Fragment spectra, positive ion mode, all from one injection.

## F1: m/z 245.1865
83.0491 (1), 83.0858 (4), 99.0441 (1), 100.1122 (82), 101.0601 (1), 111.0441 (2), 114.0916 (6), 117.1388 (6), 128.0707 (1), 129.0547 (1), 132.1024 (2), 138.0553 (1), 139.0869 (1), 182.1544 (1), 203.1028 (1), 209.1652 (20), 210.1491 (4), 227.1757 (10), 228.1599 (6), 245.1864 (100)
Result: Composition C12H25N2O3+; not identified further. Retention 48 s.
Fragment ions: 245.1864 C12H25N2O3+ precursor | 228.1599 C12H22NO3+ (NH3 lost) | 227.1757 C12H23N2O2+ (H2O lost) | 210.1491 C12H20NO2+ (H2O + NH3 lost) | 209.1652 C12H21N2O+ (2 H2O lost) | 117.1388 C6H17N2+ | 114.0916 C6H12NO+ | 100.1122 C6H14N+ | 83.0858 C6H11+

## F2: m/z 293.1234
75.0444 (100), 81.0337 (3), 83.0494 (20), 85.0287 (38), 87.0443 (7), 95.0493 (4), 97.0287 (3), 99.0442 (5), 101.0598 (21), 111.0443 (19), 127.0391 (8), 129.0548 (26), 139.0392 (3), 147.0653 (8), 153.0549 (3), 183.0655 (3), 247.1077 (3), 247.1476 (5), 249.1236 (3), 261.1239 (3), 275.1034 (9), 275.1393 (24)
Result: Composition C12H21O8+; not identified further. Retention 49 s.
Structure candidates for C12H22O9 [M+H-H2O]+, most likely first: alpha-Rha-(1->2)-Rha, CC1OC(OC2C(O)OC(C)C(O)C2O)C(O)C(O)C1O (0.06) | alpha-Rhap-(1->3)-Rhap, CC1OC(OC2C(O)C(C)OC(O)C2O)C(O)C(O)C1O (0.05) | not listed (0.89)
Fragment ions: 147.0653 C6H11O4+ | 129.0548 C6H9O3+ | 127.0391 C6H7O3+ | 111.0443 C6H7O2+ | 101.0598 C5H9O2+ | 99.0442 C5H7O2+ | 95.0493 C6H7O+ | 87.0443 C4H7O2+ | 85.0287 C4H5O2+ | 83.0494 C5H7O+ | 75.0444 C3H7O2+

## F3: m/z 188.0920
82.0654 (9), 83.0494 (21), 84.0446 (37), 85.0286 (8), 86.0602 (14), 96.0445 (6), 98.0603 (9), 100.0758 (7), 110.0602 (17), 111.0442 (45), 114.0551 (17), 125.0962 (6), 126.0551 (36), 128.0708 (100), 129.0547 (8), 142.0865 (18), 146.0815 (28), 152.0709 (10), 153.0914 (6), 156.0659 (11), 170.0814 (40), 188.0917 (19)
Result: Composition C8H14NO4+; not identified further. Class: Organooxygen compounds. Retention 52 s.
Fragment ions: 188.0917 C8H14NO4+ precursor | 170.0814 C8H12NO3+ (H2O lost) | 156.0659 C7H10NO3+ (CH4O lost) | 152.0709 C8H10NO2+ (2 H2O lost) | 146.0815 C6H12NO3+ (C2H2O lost) | 142.0865 C7H12NO2+ (CH2O2 lost) | 129.0547 C6H9O3+ (C2H5NO lost) | 128.0708 C6H10NO2+ (C2H4O2 lost) | 126.0551 C6H8NO2+ (C2H6O2 lost) | 114.0551 C5H8NO2+ (C3H6O2 lost) | 111.0442 C6H7O2+ (C2H7NO2 lost) | 110.0602 C6H8NO+ (C2H6O3 lost) | 100.0758 C5H10NO+ (C3H4O3 lost) | 98.0603 C5H8NO+ (C3H6O3 lost) | 96.0445 C5H6NO+ (C3H8O3 lost) | 86.0602 C4H8NO+ | 85.0286 C4H5O2+ | 84.0446 C4H6NO+ | 83.0494 C5H7O+ | 82.0654 C5H8N+

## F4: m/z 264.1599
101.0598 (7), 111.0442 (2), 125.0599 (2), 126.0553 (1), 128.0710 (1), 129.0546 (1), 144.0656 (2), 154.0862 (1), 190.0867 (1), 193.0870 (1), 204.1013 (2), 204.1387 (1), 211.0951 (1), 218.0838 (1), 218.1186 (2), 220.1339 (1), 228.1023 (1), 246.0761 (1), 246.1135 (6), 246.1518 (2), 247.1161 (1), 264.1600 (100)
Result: Composition C15H22NO3+; not identified further. Retention 52 s.
Fragment ions: 264.1600 C15H22NO3+ precursor | 220.1339 C13H18NO2+ (C2H4O lost) | 218.1186 C13H16NO2+ (C2H6O lost) | 204.1387 C13H18NO+ (C2H4O2 lost) | 204.1013 C12H14NO2+ (C3H8O lost) | 193.0870 C11H13O3+ (C4H9N lost) | 190.0867 C11H12NO2+ (C4H10O lost) | 154.0862 C8H12NO2+ | 144.0656 C6H10NO3+ | 129.0546 C6H9O3+ | 128.0710 C6H10NO2+ | 126.0553 C6H8NO2+ | 125.0599 C7H9O2+ | 111.0442 C6H7O2+ | 101.0598 C5H9O2+

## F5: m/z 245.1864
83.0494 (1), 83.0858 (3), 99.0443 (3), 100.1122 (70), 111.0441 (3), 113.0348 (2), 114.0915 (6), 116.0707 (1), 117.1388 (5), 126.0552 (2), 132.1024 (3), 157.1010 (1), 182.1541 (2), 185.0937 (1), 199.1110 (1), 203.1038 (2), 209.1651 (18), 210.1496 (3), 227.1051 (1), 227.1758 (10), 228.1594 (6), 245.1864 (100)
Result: Ion C12H25N2O3+, likely [M+H]+ of C12H24N2O3; structure open. Retention 53 s.
Structure candidates for C12H24N2O3 [M+H]+, most likely first: 6-(6-aminohexylamino)-6-oxohexanoic acid, NCCCCCCNC(=O)CCCCC(=O)O (in silico) (0.09) | N-(6-aminohexanoyl)-6-aminohexanoic acid, NCCCCCC(=O)NCCCCCC(=O)O (0.04) | not listed (0.87)
Fragment ions: 245.1864 C12H25N2O3+ precursor | 228.1594 C12H22NO3+ (NH3 lost) | 227.1758 C12H23N2O2+ (H2O lost) | 210.1496 C12H20NO2+ (H2O + NH3 lost) | 209.1651 C12H21N2O+ (2 H2O lost) | 117.1388 C6H17N2+ | 114.0915 C6H12NO+ | 111.0441 C6H7O2+ | 100.1122 C6H14N+ | 83.0858 C6H11+

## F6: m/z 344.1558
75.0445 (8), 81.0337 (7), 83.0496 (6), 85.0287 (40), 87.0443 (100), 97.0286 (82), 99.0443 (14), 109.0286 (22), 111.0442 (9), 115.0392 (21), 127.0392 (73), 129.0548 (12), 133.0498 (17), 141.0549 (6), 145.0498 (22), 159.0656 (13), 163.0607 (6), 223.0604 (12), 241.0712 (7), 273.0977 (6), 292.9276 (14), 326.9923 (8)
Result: Ion C12H26NO10+, likely [M+NH4]+ of C12H22O10; structure open. Class: Organooxygen compounds. Retention 55 s.
Fragment ions: 273.0977 C12H17O7+ (H9NO3 lost) | 241.0712 C11H13O6+ | 163.0607 C6H11O5+ | 159.0656 C7H11O4+ | 145.0498 C6H9O4+ | 141.0549 C7H9O3+ | 133.0498 C5H9O4+ | 129.0548 C6H9O3+ | 127.0392 C6H7O3+ | 115.0392 C5H7O3+ | 111.0442 C6H7O2+ | 109.0286 C6H5O2+ | 99.0443 C5H7O2+ | 97.0286 C5H5O2+ | 87.0443 C4H7O2+ | 85.0287 C4H5O2+ | 83.0496 C5H7O+ | 81.0337 C5H5O+ | 75.0445 C3H7O2+

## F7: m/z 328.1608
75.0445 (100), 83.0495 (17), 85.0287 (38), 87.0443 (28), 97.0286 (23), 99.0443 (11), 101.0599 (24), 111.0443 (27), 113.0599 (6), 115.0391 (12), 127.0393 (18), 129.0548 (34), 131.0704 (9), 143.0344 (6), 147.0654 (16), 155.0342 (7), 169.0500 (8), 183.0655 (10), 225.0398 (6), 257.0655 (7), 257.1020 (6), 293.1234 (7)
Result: Ion C12H26NO9+, likely [M+NH4]+ of C12H22O9; structure open. Class: Organooxygen compounds. Retention 55 s.
Fragment ions: 293.1234 C12H21O8+ (H2O + NH3 lost) | 257.1020 C12H17O6+ (H9NO3 lost) | 183.0655 C9H11O4+ | 169.0500 C8H9O4+ | 155.0342 C7H7O4+ | 147.0654 C6H11O4+ | 143.0344 C6H7O4+ | 131.0704 C6H11O3+ | 129.0548 C6H9O3+ | 127.0393 C6H7O3+ | 115.0391 C5H7O3+ | 113.0599 C6H9O2+ | 111.0443 C6H7O2+ | 101.0599 C5H9O2+ | 99.0443 C5H7O2+ | 97.0286 C5H5O2+ | 87.0443 C4H7O2+ | 85.0287 C4H5O2+ | 83.0495 C5H7O+ | 75.0445 C3H7O2+

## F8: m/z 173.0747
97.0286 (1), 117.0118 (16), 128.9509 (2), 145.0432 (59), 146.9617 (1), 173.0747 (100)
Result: Ion C7H13N2OS+, likely [M+H]+ of C7H12N2OS; structure open. Retention 56 s.
Fragment ions: 173.0747 C7H13N2OS+ precursor | 145.0432 C5H9N2OS+ (C2H4 lost) | 117.0118 C3H5N2OS+ (C4H8 lost)

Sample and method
Source given for the study: environmental samples
MS platform: Q Exactive
Study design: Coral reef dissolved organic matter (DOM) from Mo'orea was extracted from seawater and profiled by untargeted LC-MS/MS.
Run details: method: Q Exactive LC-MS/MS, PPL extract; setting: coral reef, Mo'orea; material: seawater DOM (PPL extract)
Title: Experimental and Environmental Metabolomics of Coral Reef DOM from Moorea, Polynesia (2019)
